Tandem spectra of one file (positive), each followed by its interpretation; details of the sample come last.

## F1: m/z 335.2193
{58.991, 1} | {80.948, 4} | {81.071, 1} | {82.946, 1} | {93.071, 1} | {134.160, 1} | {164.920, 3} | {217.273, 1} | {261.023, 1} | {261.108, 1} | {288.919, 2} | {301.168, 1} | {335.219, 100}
Unknown. Energy setting: 27.5.

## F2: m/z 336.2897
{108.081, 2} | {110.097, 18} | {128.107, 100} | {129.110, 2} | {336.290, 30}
Fragments: 128.107 C7H14NO+, 110.097 C7H12N+. Likely formula C21H37NO2 ([M+H]+, ion C21H38NO2+). Energy setting: 27.5.

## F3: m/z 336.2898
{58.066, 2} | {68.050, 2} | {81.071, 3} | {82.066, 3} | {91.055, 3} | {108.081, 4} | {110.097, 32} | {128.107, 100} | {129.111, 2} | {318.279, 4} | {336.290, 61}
Likely formula C21H37NO2 ([M+H]+, ion C21H38NO2+). Energy setting: 27.5.

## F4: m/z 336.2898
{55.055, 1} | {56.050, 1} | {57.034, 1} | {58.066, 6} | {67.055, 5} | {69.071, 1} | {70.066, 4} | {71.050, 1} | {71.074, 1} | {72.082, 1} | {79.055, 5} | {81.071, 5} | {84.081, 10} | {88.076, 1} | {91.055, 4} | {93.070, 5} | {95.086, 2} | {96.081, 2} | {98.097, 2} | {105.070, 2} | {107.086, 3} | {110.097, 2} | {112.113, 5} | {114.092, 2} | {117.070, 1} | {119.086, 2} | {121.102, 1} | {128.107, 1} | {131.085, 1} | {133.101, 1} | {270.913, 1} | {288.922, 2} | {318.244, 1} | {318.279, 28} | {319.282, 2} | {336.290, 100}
Main product ions: 318.279 C21H36NO+, 84.081 C5H10N+, 67.055 C5H7+, 58.066 C3H8N+. Likely formula C21H37NO2 ([M+H]+, ion C21H38NO2+). Energy setting: 27.5.

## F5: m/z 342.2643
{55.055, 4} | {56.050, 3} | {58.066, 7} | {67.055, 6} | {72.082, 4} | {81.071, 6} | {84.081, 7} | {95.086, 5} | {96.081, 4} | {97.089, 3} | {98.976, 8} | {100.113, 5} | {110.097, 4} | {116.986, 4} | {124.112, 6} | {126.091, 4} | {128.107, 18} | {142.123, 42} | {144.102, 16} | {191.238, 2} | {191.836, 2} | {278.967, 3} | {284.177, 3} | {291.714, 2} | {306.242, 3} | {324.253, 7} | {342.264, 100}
Best ion formula, uncertain: C19H36NO4+. Energy setting: 27.5.

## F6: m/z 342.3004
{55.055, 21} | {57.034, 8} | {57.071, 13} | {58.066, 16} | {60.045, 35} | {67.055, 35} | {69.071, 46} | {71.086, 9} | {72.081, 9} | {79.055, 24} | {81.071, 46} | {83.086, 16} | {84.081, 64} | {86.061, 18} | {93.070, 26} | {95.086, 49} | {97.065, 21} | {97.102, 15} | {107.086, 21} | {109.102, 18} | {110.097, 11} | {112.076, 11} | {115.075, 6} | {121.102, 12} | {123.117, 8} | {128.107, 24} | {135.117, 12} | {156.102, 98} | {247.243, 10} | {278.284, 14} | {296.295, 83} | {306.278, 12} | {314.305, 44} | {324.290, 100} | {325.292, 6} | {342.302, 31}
Peaks explained: 324.290 C20H38NO2+, 296.295 C19H38NO+, 156.102 C8H14NO2+, 84.081 C5H10N+. The ion is C20H40NO3+. Energy setting: 27.5.

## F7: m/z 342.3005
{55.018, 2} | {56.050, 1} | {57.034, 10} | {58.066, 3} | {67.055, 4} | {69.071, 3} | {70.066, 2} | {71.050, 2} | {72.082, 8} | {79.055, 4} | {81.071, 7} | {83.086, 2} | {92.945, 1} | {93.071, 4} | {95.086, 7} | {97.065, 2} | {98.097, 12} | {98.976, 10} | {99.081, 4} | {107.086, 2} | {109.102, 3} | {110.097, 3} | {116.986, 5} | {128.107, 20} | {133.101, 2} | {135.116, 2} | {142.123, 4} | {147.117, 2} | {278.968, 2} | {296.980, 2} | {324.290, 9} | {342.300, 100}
The ion is C20H40NO3+. Energy setting: 27.5.

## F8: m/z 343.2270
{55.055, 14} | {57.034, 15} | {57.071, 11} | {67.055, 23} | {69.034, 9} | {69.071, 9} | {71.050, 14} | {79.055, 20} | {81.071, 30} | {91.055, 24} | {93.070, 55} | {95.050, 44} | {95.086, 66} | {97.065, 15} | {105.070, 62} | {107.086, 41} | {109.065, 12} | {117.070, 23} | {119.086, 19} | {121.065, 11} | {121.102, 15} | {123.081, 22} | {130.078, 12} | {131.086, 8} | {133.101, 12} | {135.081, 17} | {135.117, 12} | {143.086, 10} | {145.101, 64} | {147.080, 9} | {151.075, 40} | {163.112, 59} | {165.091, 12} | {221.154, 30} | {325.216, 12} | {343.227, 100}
Assigned ions: 145.101 C11H13+, 95.086 C7H11+. The ion is C22H31O3+. Energy setting: 27.5.

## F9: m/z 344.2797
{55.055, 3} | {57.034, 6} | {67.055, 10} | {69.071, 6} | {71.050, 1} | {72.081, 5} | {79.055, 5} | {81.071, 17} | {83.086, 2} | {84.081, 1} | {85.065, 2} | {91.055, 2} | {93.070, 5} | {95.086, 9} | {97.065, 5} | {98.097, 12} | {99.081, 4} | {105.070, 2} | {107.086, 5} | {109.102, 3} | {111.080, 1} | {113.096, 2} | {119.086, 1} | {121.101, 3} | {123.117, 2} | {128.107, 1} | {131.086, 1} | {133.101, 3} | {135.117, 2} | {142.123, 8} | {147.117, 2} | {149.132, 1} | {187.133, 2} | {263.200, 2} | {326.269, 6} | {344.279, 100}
The ion is C19H38NO4+. Energy setting: 27.5.

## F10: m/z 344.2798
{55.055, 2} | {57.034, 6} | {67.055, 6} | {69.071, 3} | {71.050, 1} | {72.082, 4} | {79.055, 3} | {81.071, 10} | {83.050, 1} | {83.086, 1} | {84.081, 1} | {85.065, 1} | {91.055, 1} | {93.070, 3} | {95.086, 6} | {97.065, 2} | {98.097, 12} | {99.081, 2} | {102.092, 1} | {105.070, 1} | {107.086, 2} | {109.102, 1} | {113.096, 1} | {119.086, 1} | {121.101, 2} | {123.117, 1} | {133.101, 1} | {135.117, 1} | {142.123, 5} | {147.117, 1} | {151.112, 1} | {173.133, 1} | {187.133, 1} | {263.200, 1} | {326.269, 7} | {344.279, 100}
Main product ions: 326.269 C19H36NO3+, 98.097 C6H12N+, 81.071 C6H9+. The ion is C19H38NO4+. Energy setting: 27.5.

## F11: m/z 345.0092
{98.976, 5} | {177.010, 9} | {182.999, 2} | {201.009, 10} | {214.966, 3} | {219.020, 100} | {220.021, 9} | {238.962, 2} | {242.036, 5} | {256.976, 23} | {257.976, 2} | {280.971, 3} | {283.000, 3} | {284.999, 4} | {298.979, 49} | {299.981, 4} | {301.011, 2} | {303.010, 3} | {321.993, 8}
No confident match or formula. Energy setting: 27.5.

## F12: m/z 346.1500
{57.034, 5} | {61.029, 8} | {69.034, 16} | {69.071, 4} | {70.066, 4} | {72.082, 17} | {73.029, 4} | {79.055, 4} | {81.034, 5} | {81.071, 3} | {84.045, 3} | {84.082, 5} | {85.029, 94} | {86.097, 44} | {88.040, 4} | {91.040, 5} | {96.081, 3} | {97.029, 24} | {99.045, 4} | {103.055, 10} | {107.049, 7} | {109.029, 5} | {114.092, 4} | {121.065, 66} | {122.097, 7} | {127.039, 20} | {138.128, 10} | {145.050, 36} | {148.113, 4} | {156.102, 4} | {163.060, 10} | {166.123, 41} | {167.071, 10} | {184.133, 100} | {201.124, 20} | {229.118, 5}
Fragments: 184.133 C10H18NO2+, 121.065 C8H9O+, 85.029 C4H5O2+. The ion is C15H24NO8+. Energy setting: 27.5.

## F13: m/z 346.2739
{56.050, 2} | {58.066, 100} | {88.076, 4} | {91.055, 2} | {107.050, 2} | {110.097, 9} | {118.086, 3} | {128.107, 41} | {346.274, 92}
Main product ions: 128.107 C7H14NO+, 58.066 C3H8N+. The ion is C22H36NO2+. Likely class: Benzene and substituted derivatives. Energy setting: 27.5.

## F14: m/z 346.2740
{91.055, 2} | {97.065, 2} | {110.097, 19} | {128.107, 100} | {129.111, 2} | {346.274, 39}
Likely formula C22H35NO2 ([M+H]+, ion C22H36NO2+). Energy setting: 27.5.

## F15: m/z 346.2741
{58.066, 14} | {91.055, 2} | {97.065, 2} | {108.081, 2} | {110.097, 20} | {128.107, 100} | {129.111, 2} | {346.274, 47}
Likely formula C22H35NO2 ([M+H]+, ion C22H36NO2+). Energy setting: 27.5.

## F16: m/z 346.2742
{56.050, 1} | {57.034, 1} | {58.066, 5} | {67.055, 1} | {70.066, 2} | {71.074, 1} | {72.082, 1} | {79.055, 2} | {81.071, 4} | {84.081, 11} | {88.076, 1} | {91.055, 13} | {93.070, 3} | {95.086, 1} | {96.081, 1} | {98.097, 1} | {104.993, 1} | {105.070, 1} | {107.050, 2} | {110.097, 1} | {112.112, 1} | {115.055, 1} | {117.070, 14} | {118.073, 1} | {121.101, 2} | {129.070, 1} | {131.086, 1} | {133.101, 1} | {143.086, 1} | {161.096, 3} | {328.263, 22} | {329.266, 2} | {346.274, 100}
Likely formula C22H35NO2 ([M+H]+, ion C22H36NO2+). Energy setting: 27.5.

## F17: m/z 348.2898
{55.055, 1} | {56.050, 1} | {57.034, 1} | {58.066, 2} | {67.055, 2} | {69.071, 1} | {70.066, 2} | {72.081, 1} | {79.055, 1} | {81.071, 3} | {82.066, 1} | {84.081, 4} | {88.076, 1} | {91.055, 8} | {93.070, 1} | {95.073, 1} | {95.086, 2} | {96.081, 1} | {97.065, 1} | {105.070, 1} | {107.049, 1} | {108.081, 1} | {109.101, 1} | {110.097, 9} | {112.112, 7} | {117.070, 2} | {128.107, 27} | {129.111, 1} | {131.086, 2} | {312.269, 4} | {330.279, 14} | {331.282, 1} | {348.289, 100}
The ion is C22H38NO2+. Energy setting: 27.5.

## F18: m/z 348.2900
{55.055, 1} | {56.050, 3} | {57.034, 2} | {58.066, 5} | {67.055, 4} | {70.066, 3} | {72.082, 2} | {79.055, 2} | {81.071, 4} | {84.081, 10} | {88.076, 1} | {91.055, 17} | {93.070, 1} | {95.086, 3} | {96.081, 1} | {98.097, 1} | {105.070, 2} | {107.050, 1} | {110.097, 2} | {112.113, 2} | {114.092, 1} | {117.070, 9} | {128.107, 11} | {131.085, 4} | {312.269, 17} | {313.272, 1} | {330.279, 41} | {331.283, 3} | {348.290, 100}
The ion is C22H38NO2+. Energy setting: 27.5.

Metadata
Study organism: Pinellia ternata
Acquired on: Q Exactive
Dataset: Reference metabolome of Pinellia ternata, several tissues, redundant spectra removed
